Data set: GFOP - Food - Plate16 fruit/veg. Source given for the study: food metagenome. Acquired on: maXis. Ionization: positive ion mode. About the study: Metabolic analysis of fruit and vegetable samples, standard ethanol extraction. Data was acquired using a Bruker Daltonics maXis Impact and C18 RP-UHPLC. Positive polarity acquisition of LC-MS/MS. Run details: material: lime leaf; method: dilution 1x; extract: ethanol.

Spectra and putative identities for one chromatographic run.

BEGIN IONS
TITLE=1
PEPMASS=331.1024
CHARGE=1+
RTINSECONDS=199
81.032 5
83.050 100 C5H7O+
97.029 8 C5H5O2+
101.059 5 C5H9O2+
109.029 14 C6H5O2+
127.039 21 C6H7O3+
129.018 11 C5H5O4+
149.059 6 C9H9O2+
END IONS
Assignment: Ion formula C14H19O9+; adduct and structure open.

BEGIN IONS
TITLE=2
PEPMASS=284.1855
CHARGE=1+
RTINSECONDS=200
108.080 5 C7H10N+
164.144 8 C11H18N+
165.150 10
166.158 15 C11H20N+
194.154 20 C12H20NO+
224.164 14 C13H22NO2+
266.175 100 C15H24NO3+
267.178 13
268.189 7
284.186 10 C15H26NO4+ precursor
END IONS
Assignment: Ion formula C15H26NO4+; adduct and structure open.

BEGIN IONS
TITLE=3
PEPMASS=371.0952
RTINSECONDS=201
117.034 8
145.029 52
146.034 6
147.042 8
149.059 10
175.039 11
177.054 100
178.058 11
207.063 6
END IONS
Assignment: Unassigned.

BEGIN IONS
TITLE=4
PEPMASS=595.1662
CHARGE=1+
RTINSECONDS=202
325.070 100 C18H13O6+
337.071 71 C19H13O6+
355.082 50 C19H15O7+
379.082 74
391.081 34
409.092 49
421.093 46
427.103 35 C22H19O9+
439.103 58
457.111 68 C23H21O10+
END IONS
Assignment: Level 2: Vicenin 2 | C27H30O15 | [M+H]+ | O=c1cc(-c2ccc(O)cc2)oc2c(C3OC(CO)C(O)C(O)C3O)c(O)c(C3OC(CO)C(O)C(O)C3O)c(O)c12 Could also be 5,7-dihydroxy-3-(4-hydroxyphenyl)-6,8-bis[3,4,5-trihydroxy-6-(hydroxymethyl)oxan-2-yl]chromen-4-one (O=c1c(-c2ccc(O)cc2)coc2c(C3OC(CO)C(O)C(O)C3O)c(O)c(C3OC(CO)C(O)C(O)C3O)c(O)c12).

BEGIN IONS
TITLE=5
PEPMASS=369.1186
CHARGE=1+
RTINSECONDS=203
119.047 9
145.028 57 C9H5O2+
147.044 40 C9H7O2+
148.046 5
149.059 8 C9H9O2+
175.037 13
177.055 100 C10H9O3+
178.057 13
207.065 13 C11H11O4+
END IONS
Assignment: Ion formula C17H21O9+; adduct and structure open.
Possible structures for C17H22O10 [M+H-H2O]+ (probability): 7% COc1cc(C=CC(=O)OCC(O)C(O)C(O)C(O)C=O)cc(OC)c1O; 3% sinapoyl glucose, COc1cc(C=CC(=O)C(=O)C(O)C(O)C(O)C(O)CO)cc(OC)c1O; 90% not listed

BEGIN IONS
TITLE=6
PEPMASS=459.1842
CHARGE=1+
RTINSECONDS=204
211.129 9 C10H20NaO3+
245.063 8 C8H14NaO7+
289.053 29 C9H14NaO9+
373.183 20 C16H30NaO8+
374.185 4
397.186 8
415.194 69 C18H32NaO9+
416.196 18
441.172 6 C19H30NaO10+
459.184 100 C19H32NaO11+ precursor
END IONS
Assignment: C19H32NaO11+; most likely C19H32O11 as [M+Na]+. No structure assigned.

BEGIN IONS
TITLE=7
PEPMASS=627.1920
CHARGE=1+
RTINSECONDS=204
85.029 18 C4H5O2+
129.054 13 C6H9O3+
137.059 12 C8H9O2+
153.018 39 C7H5O4+
195.028 22 C9H7O5+
273.075 59 C15H13O5+
301.070 43 C16H13O6+
319.081 100 C16H15O7+
320.084 15
624.034 25
END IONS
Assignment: C28H35O16+; most likely C28H34O16 as [M+H]+. No structure assigned.
Possible structures for C28H34O16 [M+H]+ (probability): 7% COc1ccc(C2Oc3cc(OC4OC(CO)C(O)C(O)C4OC4OC(C)C(O)C(O)C4O)cc(O)c3C(=O)C2O)cc1O; 4% COc1cc(C2Oc3cc(O)cc(O)c3C(=O)C2OC2OC(COC3OC(C)C(O)C(O)C3O)C(O)C(O)C2O)ccc1O; 89% not listed

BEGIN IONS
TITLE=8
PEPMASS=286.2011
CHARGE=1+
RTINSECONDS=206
166.158 27 C11H20N+
194.153 10 C12H20NO+
196.169 33 C12H22NO+
226.179 20 C13H24NO2+
250.179 11 C15H24NO2+
266.174 55
267.176 11
268.191 77 C15H26NO3+
269.193 11
286.201 100 C15H28NO4+ precursor
END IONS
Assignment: Ion formula C15H28NO4+; adduct and structure open.

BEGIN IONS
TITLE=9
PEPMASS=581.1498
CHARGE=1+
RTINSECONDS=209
299.055 51 C16H11O6+
329.065 100 C17H13O7+
330.069 20
353.065 46 C19H13O7+
354.068 10
383.076 21 C20H15O8+
395.077 26
413.087 31 C21H17O9+
431.098 25 C21H19O10+
449.108 19 C21H21O11+
END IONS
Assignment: Ion formula C26H29O15+; adduct and structure open.

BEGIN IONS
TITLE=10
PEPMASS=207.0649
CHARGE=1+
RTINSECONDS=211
91.054 64 C7H7+
118.041 25 C8H6O+•
119.048 91 C8H7O+
132.021 39
135.044 33 C8H7O2+
147.043 100 C9H7O2+
149.024 61 C8H5O3+
164.047 21 C9H8O3+•
175.039 24 C10H7O3+
179.070 24 C10H11O3+
END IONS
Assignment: Ion formula C11H11O4+; adduct and structure open.

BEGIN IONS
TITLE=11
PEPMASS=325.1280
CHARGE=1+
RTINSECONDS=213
163.038 100 C9H7O3+
164.043 11
177.055 9 C10H9O3+
203.034 6
205.049 31 C11H9O4+
217.089 5
219.100 18 C13H15O3+
229.085 9 C14H13O3+
247.096 75 C14H15O4+
248.099 16
END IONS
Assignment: C16H21O7+; most likely C16H20O7 as [M+H]+. No structure assigned.

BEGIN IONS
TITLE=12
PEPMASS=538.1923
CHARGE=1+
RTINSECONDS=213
124.074 10
134.062 15
150.055 12 C8H8NO2+
152.071 52 C8H10NO2+
170.081 31 C8H12NO3+
175.038 29 C10H7O3+
207.065 100 C11H11O4+
208.069 18
520.180 13 C25H30NO11+
538.192 15 C25H32NO12+ precursor
END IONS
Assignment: C25H32NO12+; most likely C25H31NO12 as [M+H]+. No structure assigned.
Possible structures for C25H31NO12 [M+H]+ (probability): 19% COc1cc(C=CC(=O)OCC2OC(OCc3cnc(C)c(O)c3CO)C(O)C(O)C2O)cc(OC)c1O (in silico); 81% not listed

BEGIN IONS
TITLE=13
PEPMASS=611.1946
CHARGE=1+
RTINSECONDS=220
85.029 5 C4H5O2+
129.055 5 C6H9O3+
153.018 11 C7H5O4+
177.054 7 C10H9O3+
195.029 5 C9H7O5+
287.054 5 C15H11O6+
303.050 100 C15H11O7+
303.086 61 C16H15O6+
304.053 17
304.090 13
END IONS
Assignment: Hesperidin, COc1ccc(C2CC(=O)c3c(O)cc(OC4OC(COC5OC(C)C(O)C(O)C5O)C(O)C(O)C4O)cc3O2)cc1O or a close isomer (C28H34O15, [M+H]+).
Possible structures for C28H34O15 [M+H]+ (probability): 28% Hesperidin, COc1ccc(C2CC(=O)c3c(O)cc(OC4OC(COC5OC(C)C(O)C(O)C5O)C(O)C(O)C4O)cc3O2)cc1O; 5% Neohesperidin, COc1ccc(C2CC(=O)c3c(O)cc(OC4OC(CO)C(O)C(O)C4OC4OC(C)C(O)C(O)C4O)cc3O2)cc1O; 5% Clematin, COc1cc(C2CC(=O)c3c(O)cc(OC4OC(COC5OC(C)C(O)C(O)C5O)C(O)C(O)C4O)cc3O2)ccc1O; 62% not listed

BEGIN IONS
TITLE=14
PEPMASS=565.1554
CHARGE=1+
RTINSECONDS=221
283.060 47 C16H11O5+
313.071 100 C17H13O6+
314.074 20
337.071 48 C19H13O6+
338.074 10
367.081 23 C20H15O7+
379.081 27
397.092 34 C21H17O8+
415.103 29 C21H19O9+
433.113 26 C21H21O10+
END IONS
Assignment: Ion formula C26H29O14+; adduct and structure open.

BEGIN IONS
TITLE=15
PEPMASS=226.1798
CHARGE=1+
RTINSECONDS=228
88.040 9 C3H6NO2+
95.086 7 C7H11+
110.096 4 C7H12N+
166.159 100 C11H20N+
167.162 11
226.179 16 C13H24NO2+ precursor
END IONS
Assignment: C13H24NO2+; most likely C13H23NO2 as [M+H]+. No structure assigned.

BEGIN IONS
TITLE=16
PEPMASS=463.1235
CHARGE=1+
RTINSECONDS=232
313.071 69 C17H13O6+
314.074 17
343.081 100 C18H15O7+
344.083 23
353.102 15 C20H17O6+
367.081 26 C20H15O7+
409.091 18 C22H17O8+
427.102 28 C22H19O9+
445.113 19 C22H21O10+
463.122 13 C22H23O11+ precursor
END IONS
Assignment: Ion formula C22H23O11+; adduct and structure open. Likely class: Flavonoids.

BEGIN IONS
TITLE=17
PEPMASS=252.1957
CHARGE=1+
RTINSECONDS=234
81.070 43 C6H9+
95.086 28
114.055 33 C5H8NO2+
116.070 12 C5H10NO2+
128.071 38 C6H10NO2+
137.133 11 C10H17+
142.087 38
147.044 13
168.103 24
252.195 100 C15H26NO2+ precursor
END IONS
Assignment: Ion formula C15H26NO2+; adduct and structure open.

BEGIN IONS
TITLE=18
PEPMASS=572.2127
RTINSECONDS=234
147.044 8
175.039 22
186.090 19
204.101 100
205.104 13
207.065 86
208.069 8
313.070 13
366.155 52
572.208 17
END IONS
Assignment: No confident match or formula.

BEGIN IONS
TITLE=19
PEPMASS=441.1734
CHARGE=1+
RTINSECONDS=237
127.041 14
179.106 17 C11H15O2+
271.042 10 C9H12NaO8+
289.052 17 C9H14NaO9+
355.173 30 C16H28NaO7+
379.173 12 C18H28NaO7+
397.183 97 C18H30NaO8+
398.185 21
423.163 32 C19H28NaO9+
441.173 100 C19H30NaO10+ precursor
END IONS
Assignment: C19H30NaO10+; most likely C19H30O10 as [M+Na]+. No structure assigned.
Possible structures for C19H30O10 [M+Na]+ (probability): 12% CC(C)C1=CC(OC2OC(COC(=O)CC(=O)O)C(O)C(O)C2O)C(C)(O)CC1; 8% C=CC(C)(O)CCC=C(C)COC1OC(COC(=O)CC(=O)O)C(O)C(O)C1O (in silico); 80% not listed

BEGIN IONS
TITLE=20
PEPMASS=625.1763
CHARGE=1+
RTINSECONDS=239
312.181 6
317.065 100 C16H13O7+
318.069 17
540.005 5
622.029 49
623.031 10
END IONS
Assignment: Ion formula C28H33O16+; adduct and structure open. Likely class: Flavonoids.

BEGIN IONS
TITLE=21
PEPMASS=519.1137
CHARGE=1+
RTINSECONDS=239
207.065 16 C11H11O4+
283.059 36 C16H11O5+
295.060 22 C17H11O5+
313.071 100 C17H13O6+
314.074 24
337.069 22 C19H13O6+
343.083 16 C18H15O7+
379.083 13 C21H15O7+
475.215 13
519.114 14 C24H23O13+ precursor
END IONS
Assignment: C24H23O13+; most likely C24H22O13 as [M+H]+. No structure assigned.

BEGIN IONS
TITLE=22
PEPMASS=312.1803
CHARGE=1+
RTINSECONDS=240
81.070 20 C6H9+
95.086 25 C7H11+
128.034 12 C5H6NO3+
137.132 100 C10H17+
140.034 27 C6H6NO3+
158.044 29 C6H8NO4+
176.055 23 C6H10NO5+
188.055 14 C7H10NO5+
238.144 12 C13H20NO3+
312.180 93 C16H26NO5+ precursor
END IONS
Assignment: C16H26NO5+; most likely C16H25NO5 as [M+H]+. No structure assigned.

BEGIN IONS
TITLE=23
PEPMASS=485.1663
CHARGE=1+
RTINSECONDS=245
119.049 6 C8H7O+
147.044 11 C9H7O2+
175.039 41 C10H7O3+
176.041 5
207.065 100 C11H11O4+
208.069 12
351.106 5 C17H19O8+
END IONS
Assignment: Ion formula C22H29O12+; adduct and structure open.

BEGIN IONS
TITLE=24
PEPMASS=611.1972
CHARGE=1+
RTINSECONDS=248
153.018 15 C7H5O4+
177.054 7 C10H9O3+
195.029 4 C9H7O5+
301.071 100 C16H13O6+
302.074 16
303.086 72 C16H15O6+
304.090 13
END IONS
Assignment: Level 3: C28H34O15 | [M+H]+ | Hesperidin or isomer | COc1ccc(C2CC(=O)c3c(O)cc(OC4OC(COC5OC(C)C(O)C(O)C5O)C(O)C(O)C4O)cc3O2)cc1O The isomer Neohesperidin (COc1ccc(C2CC(=O)c3c(O)cc(OC4OC(CO)C(O)C(O)C4OC4OC(C)C(O)C(O)C4O)cc3O2)cc1O) fits about as well.

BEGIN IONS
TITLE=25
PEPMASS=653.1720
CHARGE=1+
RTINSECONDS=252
127.039 12 C6H7O3+
145.049 5 C6H9O4+
207.065 5 C11H11O4+
347.076 100 C17H15O8+
348.080 19
END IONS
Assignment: Ion formula C29H33O17+; adduct and structure open.

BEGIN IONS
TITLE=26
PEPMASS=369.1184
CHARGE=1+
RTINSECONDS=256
109.030 8
119.049 30 C8H7O+
147.044 50 C9H7O2+
148.042 7
175.014 7
175.039 100 C10H7O3+
176.043 11
192.041 6
207.064 96 C11H11O4+
208.067 10
END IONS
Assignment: Ion formula C17H21O9+; adduct and structure open.

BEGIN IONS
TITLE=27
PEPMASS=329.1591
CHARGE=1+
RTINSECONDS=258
95.086 27 C7H11+
121.100 28 C9H13+
123.080 20 C8H11O+
135.116 15 C10H15+
137.133 17 C10H17+
161.132 38 C12H17+
179.144 19 C12H19O+
197.153 100 C12H21O2+
198.157 11
225.148 20 C13H21O3+
END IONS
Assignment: Ion formula probably C16H25O7+.

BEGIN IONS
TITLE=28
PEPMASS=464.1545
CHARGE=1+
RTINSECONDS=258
121.066 5
127.038 7
145.105 4
271.096 4 C16H15O4+
287.083 22
301.070 7 C16H13O6+
302.102 100 C16H16NO5+
303.104 23
317.065 10 C16H13O7+
464.158 7 C22H26NO10+ precursor
END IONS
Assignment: C22H26NO10+; most likely C22H25NO10 as [M+H]+. No structure assigned.

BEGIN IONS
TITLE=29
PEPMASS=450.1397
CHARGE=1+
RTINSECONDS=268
258.040 6 C13H8NO5+
273.061 26 C11H13O8+
288.086 100 C15H14NO5+
289.089 19
END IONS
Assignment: C21H24NO10+; most likely C21H23NO10 as [M+H]+. No structure assigned.

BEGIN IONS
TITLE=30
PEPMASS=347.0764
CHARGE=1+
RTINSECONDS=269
261.039 5
289.036 8
300.026 8
301.034 20 C15H9O7+
302.038 6
315.049 11 C16H11O7+
317.027 6
332.051 100 C16H12O8+•
333.056 17
347.076 76 C17H15O8+ precursor
END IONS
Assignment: Formula C17H14O8, ion [M+H]+. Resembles Limocitrin (COc1cc(-c2oc3c(OC)c(O)cc(O)c3c(=O)c2O)ccc1O) but not peak for peak; possibly an isomer.

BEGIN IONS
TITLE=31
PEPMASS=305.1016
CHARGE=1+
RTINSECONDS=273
147.044 16 C9H7O2+
159.044 7 C10H7O2+
175.039 4 C10H7O3+
203.033 100 C11H7O4+ (piece *Oc1c2ccoc2cc2oc(=O)ccc12)
204.037 11
305.101 6 C16H17O6+ precursor
END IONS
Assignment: [M+H]+ of Oxypeucedanin (C16H16O6); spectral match. CC(C)(O)C(O)COc1c2ccoc2cc2oc(=O)ccc12 Regioisomers cannot be ruled out by MS2.

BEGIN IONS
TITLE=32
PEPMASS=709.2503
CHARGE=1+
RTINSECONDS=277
137.059 22 C8H9O2+
175.038 24 C10H7O3+
175.075 11 C11H11O2+
207.065 100 C11H11O4+
208.068 12
279.101 8 C18H15O3+
291.103 7 C19H15O3+
311.127 17 C19H19O4+
323.126 7 C20H19O4+
351.106 7 C17H19O8+
END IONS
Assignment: Ion formula C37H41O14+; adduct and structure open. Likely class: 2-arylbenzofuran flavonoids.

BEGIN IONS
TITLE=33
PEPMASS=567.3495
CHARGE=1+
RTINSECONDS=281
224.103 27 C10H14N3O3+
242.113 70 C10H16N3O4+
327.202 72 C15H27N4O4+
328.204 14
355.198 100 C16H27N4O5+
356.200 20
426.271 21 C20H36N5O5+
454.266 58 C21H36N5O6+
539.355 21 C26H47N6O6+
567.350 34 C27H47N6O7+ precursor
END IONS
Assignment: C27H47N6O7+; most likely C27H46N6O7 as [M+H]+. No structure assigned.
Possible structures for C27H46N6O7 [M+H]+ (probability): 9% Cyclo(glycylleucylvalylleucylprolylseryl), CC(C)CC1N=C(O)C(C(C)C)N=C(O)C(CC(C)C)N=C(O)CN=C(O)C(CO)N=C(O)C2CCCN2C1=O; 6% CCC(C)C1NC(=O)CNC(=O)C(CO)NC(=O)C2CCCN2C(=O)C(C(C)CC)NC(=O)C(C(C)C)NC1=O (in silico); 85% not listed

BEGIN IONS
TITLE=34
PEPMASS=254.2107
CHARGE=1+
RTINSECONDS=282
84.081 16 C5H10N+
128.070 6 C6H10NO2+
208.206 100 C14H26N+
209.209 12
254.211 52 C15H28NO2+ precursor
END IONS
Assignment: Ion formula C15H28NO2+; adduct and structure open.

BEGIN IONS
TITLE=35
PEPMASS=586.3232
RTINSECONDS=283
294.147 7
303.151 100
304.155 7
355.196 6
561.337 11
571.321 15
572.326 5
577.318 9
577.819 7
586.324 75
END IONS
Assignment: Not annotated.

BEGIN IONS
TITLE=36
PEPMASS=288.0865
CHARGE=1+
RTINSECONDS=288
230.046 11 C12H8NO4+
258.039 30 C13H8NO5+
273.062 100 C14H11NO5+•
274.065 11
288.085 19 C15H14NO5+ precursor
END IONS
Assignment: C15H14NO5+; most likely C15H13NO5 as [M+H]+. No structure assigned.

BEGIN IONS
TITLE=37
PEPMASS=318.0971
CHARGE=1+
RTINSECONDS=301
158.996 5
246.039 8 C12H8NO5+
260.056 6 C13H10NO5+
270.040 7 C14H8NO5+
288.050 12 C14H10NO6+
289.052 7
302.037 4
303.074 100 C15H13NO6+•
304.075 14
318.098 28 C16H16NO6+ precursor
END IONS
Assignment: C16H16NO6+; most likely C16H15NO6 as [M+H]+. No structure assigned.

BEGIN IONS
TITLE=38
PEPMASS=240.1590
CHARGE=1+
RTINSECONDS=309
81.071 11 C6H9+
121.065 10 C8H9O+
149.132 13 C11H17+
162.128 18 C11H16N+
166.160 18
176.144 23 C12H18N+
180.138 100 C11H18NO+
194.155 38 C12H20NO+
196.171 31
222.148 44 C13H20NO2+
END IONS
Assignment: C13H22NO3+; most likely C13H21NO3 as [M+H]+. No structure assigned.
